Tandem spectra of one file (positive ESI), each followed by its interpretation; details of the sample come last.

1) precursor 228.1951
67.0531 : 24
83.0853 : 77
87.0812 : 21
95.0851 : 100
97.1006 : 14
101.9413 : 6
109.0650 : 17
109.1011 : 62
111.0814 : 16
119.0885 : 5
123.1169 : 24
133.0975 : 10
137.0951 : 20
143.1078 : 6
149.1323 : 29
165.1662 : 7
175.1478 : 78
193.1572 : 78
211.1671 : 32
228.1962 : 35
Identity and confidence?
Ion formula C13H26NO2+; adduct and structure open. Confidence 1.00. RT = 4.7 min.
Peaks:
228.1962: C13H26NO2+ precursor
175.1478: C13H19+
149.1323: C11H17+
123.1169: C9H15+
111.0814: C7H11O+
109.1011: C8H13+
109.0650: C7H9O+
97.1006: C7H13+
95.0851: C7H11+
87.0812: C5H11O+
83.0853: C6H11+

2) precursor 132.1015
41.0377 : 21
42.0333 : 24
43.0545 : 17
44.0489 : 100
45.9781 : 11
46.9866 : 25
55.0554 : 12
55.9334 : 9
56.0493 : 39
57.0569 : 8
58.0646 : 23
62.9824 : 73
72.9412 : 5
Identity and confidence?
Likely formula C6H13NO2 ([M+H]+, ion C6H14NO2+). Confidence 0.98. RT = 3.5 min.
Peaks:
58.0646: C3H8N+
56.0493: C3H6N+
44.0489: C2H6N+
43.0545: C3H7+
42.0333: C2H4N+
41.0377: C3H5+
Possible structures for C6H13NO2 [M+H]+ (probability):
Leucine, CC(C)CC(N)C(=O)O: 0.32
Isoleucine, CCC(C)C(N)C(=O)O: 0.05
none of these: 0.63

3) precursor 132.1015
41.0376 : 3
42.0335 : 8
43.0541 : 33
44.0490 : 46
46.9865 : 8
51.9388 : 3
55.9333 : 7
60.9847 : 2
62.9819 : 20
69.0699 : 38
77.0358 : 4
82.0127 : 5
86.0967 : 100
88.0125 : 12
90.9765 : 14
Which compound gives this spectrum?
Likely formula C6H13NO2 ([M+H]+, ion C6H14NO2+). Confidence 0.99. RT = 3.6 min.
Peaks:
86.0967: C5H12N+
69.0699: C5H9+
44.0490: C2H6N+
43.0541: C3H7+
42.0335: C2H4N+
Possible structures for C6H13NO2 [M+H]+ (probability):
Leucine, CC(C)CC(N)C(=O)O: 0.27
Isoleucine, CCC(C)C(N)C(=O)O: 0.10
none of these: 0.63

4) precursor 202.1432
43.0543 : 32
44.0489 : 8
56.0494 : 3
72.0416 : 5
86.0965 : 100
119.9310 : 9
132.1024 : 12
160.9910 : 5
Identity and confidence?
Likely formula C10H19NO3 ([M+H]+, ion C10H20NO3+). Confidence 0.94. RT = 3.5 min.
Peaks:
132.1024: C6H14NO2+
86.0965: C5H12N+
44.0489: C2H6N+
43.0543: C3H7+

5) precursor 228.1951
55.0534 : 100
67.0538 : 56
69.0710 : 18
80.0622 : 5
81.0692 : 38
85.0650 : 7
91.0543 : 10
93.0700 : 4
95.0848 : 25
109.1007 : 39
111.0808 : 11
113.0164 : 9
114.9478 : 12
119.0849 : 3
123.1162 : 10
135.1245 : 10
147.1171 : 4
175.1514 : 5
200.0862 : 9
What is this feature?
Ion formula C13H26NO2+; adduct and structure open. Confidence 0.98. RT = 4.7 min.
Peaks:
123.1162: C9H15+
111.0808: C7H11O+
109.1007: C8H13+
95.0848: C7H11+
93.0700: C7H9+
91.0543: C7H7+
85.0650: C5H9O+
81.0692: C6H9+
67.0538: C5H7+
55.0534: C4H7+

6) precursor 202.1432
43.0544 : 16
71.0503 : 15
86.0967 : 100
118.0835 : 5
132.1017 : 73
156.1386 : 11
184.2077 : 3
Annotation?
Likely formula C10H19NO3 ([M+H]+, ion C10H20NO3+). Confidence 0.99. RT = 3.5 min.
Peaks:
156.1386: C9H18NO+
132.1017: C6H14NO2+
86.0967: C5H12N+
43.0544: C3H7+

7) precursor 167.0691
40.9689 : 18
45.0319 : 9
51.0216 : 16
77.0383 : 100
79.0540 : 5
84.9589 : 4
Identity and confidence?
Likely formula C9H10O3 ([M+H]+, ion C9H11O3+). Confidence 0.96. RT = 5.8 min.
Peaks:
79.0540: C6H7+
77.0383: C6H5+
Possible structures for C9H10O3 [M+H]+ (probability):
3-phenyllactic acid, O=C(O)C(O)Cc1ccccc1: 0.13
none of these: 0.87

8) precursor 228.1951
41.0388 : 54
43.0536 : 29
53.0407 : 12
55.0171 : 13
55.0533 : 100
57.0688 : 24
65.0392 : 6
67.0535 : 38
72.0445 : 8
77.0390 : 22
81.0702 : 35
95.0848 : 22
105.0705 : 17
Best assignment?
Ion formula C13H26NO2+; adduct and structure open. Confidence 0.99. RT = 4.7 min.
Peaks:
105.0705: C8H9+
95.0848: C7H11+
81.0702: C6H9+
77.0390: C6H5+
72.0445: C3H6NO+
67.0535: C5H7+
65.0392: C5H5+
55.0533: C4H7+
55.0171: C3H3O+
43.0536: C3H7+
41.0388: C3H5+

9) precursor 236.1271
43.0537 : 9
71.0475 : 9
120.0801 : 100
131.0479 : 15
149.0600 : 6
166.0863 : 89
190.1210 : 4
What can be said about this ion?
Phe-C4:0, C13H17NO3, [M+H]+, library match (level 2). SMILES CCCC(=O)NC(Cc1ccccc1)C(=O)O No standard was run, so an isomer is possible. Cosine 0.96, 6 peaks. RT = 3.9 min.
Peaks:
166.0863: C9H12NO2+ from *NC(Cc1ccccc1)C(=O)O
149.0600: C9H9O2+ from *C(Cc1ccccc1)C(=O)O
120.0801: C8H10N+ phenylalanine immonium

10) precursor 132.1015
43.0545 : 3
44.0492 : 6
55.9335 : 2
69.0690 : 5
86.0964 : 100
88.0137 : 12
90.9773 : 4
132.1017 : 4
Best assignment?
Likely formula C6H13NO2 ([M+H]+, ion C6H14NO2+). Confidence 1.00. RT = 3.6 min.
Peaks:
132.1017: C6H14NO2+ precursor
86.0964: C5H12N+
69.0690: C5H9+
44.0492: C2H6N+
Possible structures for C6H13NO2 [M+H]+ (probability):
Leucine, CC(C)CC(N)C(=O)O: 0.34
Isoleucine, CCC(C)C(N)C(=O)O: 0.04
none of these: 0.62

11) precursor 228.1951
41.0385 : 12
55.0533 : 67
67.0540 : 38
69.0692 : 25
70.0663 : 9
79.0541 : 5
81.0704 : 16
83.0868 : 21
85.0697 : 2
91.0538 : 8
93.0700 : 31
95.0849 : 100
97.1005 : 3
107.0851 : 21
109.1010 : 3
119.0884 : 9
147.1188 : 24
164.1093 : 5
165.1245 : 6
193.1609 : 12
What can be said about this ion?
Ion formula C13H26NO2+; adduct and structure open. Confidence 1.00. RT = 4.8 min.
Peaks:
107.0851: C8H11+
95.0849: C7H11+
93.0700: C7H9+
91.0538: C7H7+
81.0704: C6H9+
79.0541: C6H7+
69.0692: C5H9+
67.0540: C5H7+
55.0533: C4H7+
41.0385: C3H5+

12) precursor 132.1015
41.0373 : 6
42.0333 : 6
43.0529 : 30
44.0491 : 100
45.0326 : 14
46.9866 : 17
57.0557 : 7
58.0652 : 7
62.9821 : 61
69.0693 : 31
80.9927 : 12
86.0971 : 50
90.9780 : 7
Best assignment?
Likely formula C6H13NO2 ([M+H]+, ion C6H14NO2+). Likely class: Carboxylic acids and derivatives. Confidence 0.99. RT = 3.6 min.
Peaks:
86.0971: C5H12N+
69.0693: C5H9+
58.0652: C3H8N+
45.0326: C2H5O+
44.0491: C2H6N+
42.0333: C2H4N+
Possible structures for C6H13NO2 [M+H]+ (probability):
Leucine, CC(C)CC(N)C(=O)O: 0.27
Isoleucine, CCC(C)C(N)C(=O)O: 0.10
none of these: 0.63

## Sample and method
Source: Penicillium atrosanguineum
Instrument: 6545 Q-TOF LC/MS
Preparation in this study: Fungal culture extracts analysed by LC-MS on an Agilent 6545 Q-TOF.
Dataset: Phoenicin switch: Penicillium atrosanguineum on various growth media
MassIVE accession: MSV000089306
